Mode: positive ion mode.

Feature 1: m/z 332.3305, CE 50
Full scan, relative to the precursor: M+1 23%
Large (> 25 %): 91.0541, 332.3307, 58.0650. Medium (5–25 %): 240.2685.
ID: Benzyl-dimethyl-tetradecylammonium, CCCCCCCCCCCCCC[N+](C)(C)Cc1ccccc1 or a close isomer (C23H42N, [M]+). Likely class: Benzene and substituted derivatives. Eluted at 1.7 min.
Candidates for C23H42N [M]+, with the chance of each: Benzyl-dimethyl-tetradecylammonium, CCCCCCCCCCCCCC[N+](C)(C)Cc1ccccc1, p=0.97; not listed, p=0.03
Peak formulas, by exact mass: m/z 58.0650 C3H8N+; m/z 91.0541 C7H7+; m/z 240.2685 C16H34N+ (C7H8 lost); m/z 332.3307 C23H42N+ (precursor)

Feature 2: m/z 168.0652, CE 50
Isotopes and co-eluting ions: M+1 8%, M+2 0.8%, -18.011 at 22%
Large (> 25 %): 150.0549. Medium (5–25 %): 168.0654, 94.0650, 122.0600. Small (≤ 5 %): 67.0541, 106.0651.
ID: Likely formula C8H9NO3 ([M+H]+, ion C8H10NO3+). Likely class: Pyridines and derivatives. Eluted at 1.8 min.
Candidates for C8H9NO3 [M+H]+, with the chance of each: Pyridoxal, Cc1ncc(CO)c(C=O)c1O, p=0.15; not listed, p=0.85
Peak formulas, by exact mass: m/z 67.0541 C5H7+ (C3H3NO3 lost); m/z 94.0650 C6H8N+ (C2H2O3 lost); m/z 122.0600 C7H8NO+ (CH2O2 lost); m/z 150.0549 C8H8NO2+ (H2O lost); m/z 168.0654 C8H10NO3+ (precursor)

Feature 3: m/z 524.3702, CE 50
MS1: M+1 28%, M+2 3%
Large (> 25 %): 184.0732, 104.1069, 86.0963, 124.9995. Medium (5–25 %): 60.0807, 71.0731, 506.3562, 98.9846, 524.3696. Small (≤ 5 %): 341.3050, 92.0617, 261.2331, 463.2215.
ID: LPC 18:0, C26H54NO7P, [M+H]+; lysophosphatidylcholine by its class-specific fragments. Eluted at 1.7 min.
Peak formulas, by exact mass: m/z 60.0807 C3H10N+; m/z 86.0963 C5H12N+; m/z 98.9846 H4O4P+; m/z 104.1069 C5H14NO+; m/z 124.9995 C2H6O4P+; m/z 184.0732 C5H15NO4P+; m/z 341.3050 C21H41O3+ (C5H14NO4P lost); m/z 524.3696 C26H55NO7P+ (precursor)

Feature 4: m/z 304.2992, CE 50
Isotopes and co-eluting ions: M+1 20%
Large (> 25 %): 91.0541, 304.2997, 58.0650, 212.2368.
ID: Benzododecinium, CCCCCCCCCCCC[N+](C)(C)Cc1ccccc1 or a close isomer (C21H38N, [M]+). Likely class: Benzene and substituted derivatives. Eluted at 1.8 min.
Candidates for C21H38N [M]+, with the chance of each: Benzododecinium, CCCCCCCCCCCC[N+](C)(C)Cc1ccccc1, p=0.97; not listed, p=0.03
Peak formulas, by exact mass: m/z 58.0650 C3H8N+; m/z 91.0541 C7H7+; m/z 212.2368 C14H30N+ (C7H8 lost); m/z 304.2997 C21H38N+ (precursor)

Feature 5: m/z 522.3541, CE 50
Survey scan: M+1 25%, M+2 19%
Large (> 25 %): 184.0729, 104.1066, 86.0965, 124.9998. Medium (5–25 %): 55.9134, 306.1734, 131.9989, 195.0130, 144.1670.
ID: [M+H]+ of LPC 18:1, C26H52NO7P (rule-based lipid annotation). Eluted at 1.7 min.
Peak formulas, by exact mass: m/z 86.0965 C5H12N+; m/z 104.1066 C5H14NO+; m/z 124.9998 C2H6O4P+; m/z 184.0729 C5H15NO4P+

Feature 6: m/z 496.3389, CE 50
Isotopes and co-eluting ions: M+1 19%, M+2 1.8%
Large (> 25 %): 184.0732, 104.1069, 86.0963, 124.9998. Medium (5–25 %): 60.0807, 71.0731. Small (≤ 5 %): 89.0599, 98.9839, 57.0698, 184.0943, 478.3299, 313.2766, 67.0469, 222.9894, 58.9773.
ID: [M+H]+ of LPC 16:0, C24H50NO7P (rule-based lipid annotation). Eluted at 1.7 min.
Peak formulas, by exact mass: m/z 60.0807 C3H10N+; m/z 86.0963 C5H12N+; m/z 104.1069 C5H14NO+; m/z 124.9998 C2H6O4P+; m/z 184.0732 C5H15NO4P+

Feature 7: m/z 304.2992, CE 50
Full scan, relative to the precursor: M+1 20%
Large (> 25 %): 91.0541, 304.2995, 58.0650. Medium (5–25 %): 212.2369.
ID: Composition C21H38N+; not identified further. Likely class: Benzene and substituted derivatives. Eluted at 1.7 min.
Peak formulas, by exact mass: m/z 58.0650 C3H8N+; m/z 91.0541 C7H7+; m/z 212.2369 C14H30N+ (C7H8 lost); m/z 304.2995 C21H38N+ (precursor)

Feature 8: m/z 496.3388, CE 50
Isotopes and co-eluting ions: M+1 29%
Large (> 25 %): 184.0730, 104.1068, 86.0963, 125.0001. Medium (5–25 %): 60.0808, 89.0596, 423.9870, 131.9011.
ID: LPC 16:0, C24H50NO7P, [M+H]+; lysophosphatidylcholine by its class-specific fragments. Eluted at 1.7 min.
Peak formulas, by exact mass: m/z 60.0808 C3H10N+; m/z 86.0963 C5H12N+; m/z 104.1068 C5H14NO+; m/z 125.0001 C2H6O4P+; m/z 184.0730 C5H15NO4P+

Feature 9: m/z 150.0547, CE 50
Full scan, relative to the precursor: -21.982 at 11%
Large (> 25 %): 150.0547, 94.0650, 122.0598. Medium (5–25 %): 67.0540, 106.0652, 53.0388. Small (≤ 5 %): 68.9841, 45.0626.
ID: Composition C8H8NO2+; not identified further. Likely class: Pyridines and derivatives. Eluted at 1.7 min.
Peak formulas, by exact mass: m/z 53.0388 C4H5+ (C4H3NO2 lost); m/z 67.0540 C5H7+ (C3HNO2 lost); m/z 94.0650 C6H8N+ (C2O2 lost); m/z 106.0652 C7H8N+ (CO2 lost); m/z 122.0598 C7H8NO+ (CO lost); m/z 150.0547 C8H8NO2+ (precursor)

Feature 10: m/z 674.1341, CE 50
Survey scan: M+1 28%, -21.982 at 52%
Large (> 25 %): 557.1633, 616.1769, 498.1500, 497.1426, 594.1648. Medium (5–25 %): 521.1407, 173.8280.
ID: Not annotated. Eluted at 1.7 min.

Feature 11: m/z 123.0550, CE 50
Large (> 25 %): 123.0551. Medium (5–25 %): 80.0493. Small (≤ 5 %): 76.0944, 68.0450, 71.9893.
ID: Likely formula C6H6N2O ([M+H]+, ion C6H7N2O+). Eluted at 1.8 min.
Candidates for C6H6N2O [M+H]+, with the chance of each: Nicotinamide, NC(=O)c1cccnc1, p=0.43; Isonicotinamide, NC(=O)c1ccncc1, p=0.05; not listed, p=0.52
Peak formulas, by exact mass: m/z 80.0493 C5H6N+ (HNCO lost); m/z 123.0551 C6H7N2O+ (precursor)

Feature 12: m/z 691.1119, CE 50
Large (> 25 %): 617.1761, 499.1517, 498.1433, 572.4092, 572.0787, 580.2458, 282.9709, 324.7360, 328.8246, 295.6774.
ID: Unassigned. Eluted at 1.7 min.

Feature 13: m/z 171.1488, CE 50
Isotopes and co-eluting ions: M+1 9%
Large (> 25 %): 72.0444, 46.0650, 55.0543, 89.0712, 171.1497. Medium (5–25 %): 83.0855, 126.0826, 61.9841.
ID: [M+H]+ of C9H18N2O: 3-Cyclohexyl-1,1-dimethylurea, CN(C)C(=O)NC1CCCCC1. Likely class: Organic carbonic acids and derivatives. Eluted at 1.7 min.
Candidates for C9H18N2O [M+H]+, with the chance of each: 3-Cyclohexyl-1,1-dimethylurea, CN(C)C(=O)NC1CCCCC1, p=0.92; not listed, p=0.08
Peak formulas, by exact mass: m/z 46.0650 C2H8N+ (C7H11NO lost); m/z 55.0543 C4H7+ (C5H12N2O lost); m/z 72.0444 C3H6NO+ (C6H13N lost); m/z 83.0855 C6H11+ (piece *C1CCCCC1); m/z 89.0712 C3H9N2O+ (C6H10 lost); m/z 171.1497 C9H19N2O+ (precursor)

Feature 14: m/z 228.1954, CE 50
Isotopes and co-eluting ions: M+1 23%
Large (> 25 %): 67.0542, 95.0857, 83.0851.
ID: Composition C13H26NO2+; not identified further. Eluted at 1.7 min.
Peak formulas, by exact mass: m/z 67.0542 C5H7+ (C8H19NO2 lost); m/z 83.0851 C6H11+ (C7H15NO2 lost); m/z 95.0857 C7H11+ (C6H15NO2 lost)

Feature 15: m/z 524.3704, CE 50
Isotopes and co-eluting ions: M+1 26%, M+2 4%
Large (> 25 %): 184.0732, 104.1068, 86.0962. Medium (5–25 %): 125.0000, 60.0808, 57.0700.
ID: [M+H]+ of LPC 18:0, C26H54NO7P (rule-based lipid annotation). Eluted at 1.7 min.
Peak formulas, by exact mass: m/z 57.0700 C4H9+; m/z 60.0808 C3H10N+; m/z 86.0962 C5H12N+; m/z 104.1068 C5H14NO+; m/z 125.0000 C2H6O4P+; m/z 184.0732 C5H15NO4P+

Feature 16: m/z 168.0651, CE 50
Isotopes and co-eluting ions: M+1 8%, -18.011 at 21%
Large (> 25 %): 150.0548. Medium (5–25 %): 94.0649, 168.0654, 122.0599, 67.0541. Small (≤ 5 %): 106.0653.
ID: Likely formula C8H9NO3 ([M+H]+, ion C8H10NO3+). Likely class: Pyridines and derivatives. Eluted at 1.7 min.
Candidates for C8H9NO3 [M+H]+, with the chance of each: Pyridoxal, Cc1ncc(CO)c(C=O)c1O, p=0.15; not listed, p=0.85
Peak formulas, by exact mass: m/z 67.0541 C5H7+ (C3H3NO3 lost); m/z 94.0649 C6H8N+ (C2H2O3 lost); m/z 122.0599 C7H8NO+ (CH2O2 lost); m/z 150.0548 C8H8NO2+ (H2O lost); m/z 168.0654 C8H10NO3+ (precursor)

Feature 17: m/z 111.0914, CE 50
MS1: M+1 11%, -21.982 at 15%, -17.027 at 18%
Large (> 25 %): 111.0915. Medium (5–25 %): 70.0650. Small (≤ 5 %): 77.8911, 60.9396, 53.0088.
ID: Composition C6H11N2+; not identified further. Eluted at 1.7 min.
Peak formulas, by exact mass: m/z 70.0650 C4H8N+ (C2H3N lost); m/z 111.0915 C6H11N2+ (precursor)

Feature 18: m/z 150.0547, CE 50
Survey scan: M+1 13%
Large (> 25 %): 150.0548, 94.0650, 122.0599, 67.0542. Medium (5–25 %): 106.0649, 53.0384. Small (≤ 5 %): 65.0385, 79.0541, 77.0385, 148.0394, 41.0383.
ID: Composition C8H8NO2+; not identified further. Likely class: Pyridines and derivatives. Eluted at 1.7 min.
Peak formulas, by exact mass: m/z 53.0384 C4H5+ (C4H3NO2 lost); m/z 65.0385 C5H5+ (C3H3NO2 lost); m/z 67.0542 C5H7+ (C3HNO2 lost); m/z 94.0650 C6H8N+ (C2O2 lost); m/z 106.0649 C7H8N+ (CO2 lost); m/z 122.0599 C7H8NO+ (CO lost); m/z 150.0548 C8H8NO2+ (precursor)

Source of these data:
Source: Homo sapiens (uninfected)
MS platform: Thermo Orbitrap Exploris 240
Run details: material: red blood cells; dose: 41 µM; time: 12 h; health: uninfected; chromatography: HILIC; Atlantis Premier BEH Z-HILIC (100 x 2.1mm, 1.7um)
Title: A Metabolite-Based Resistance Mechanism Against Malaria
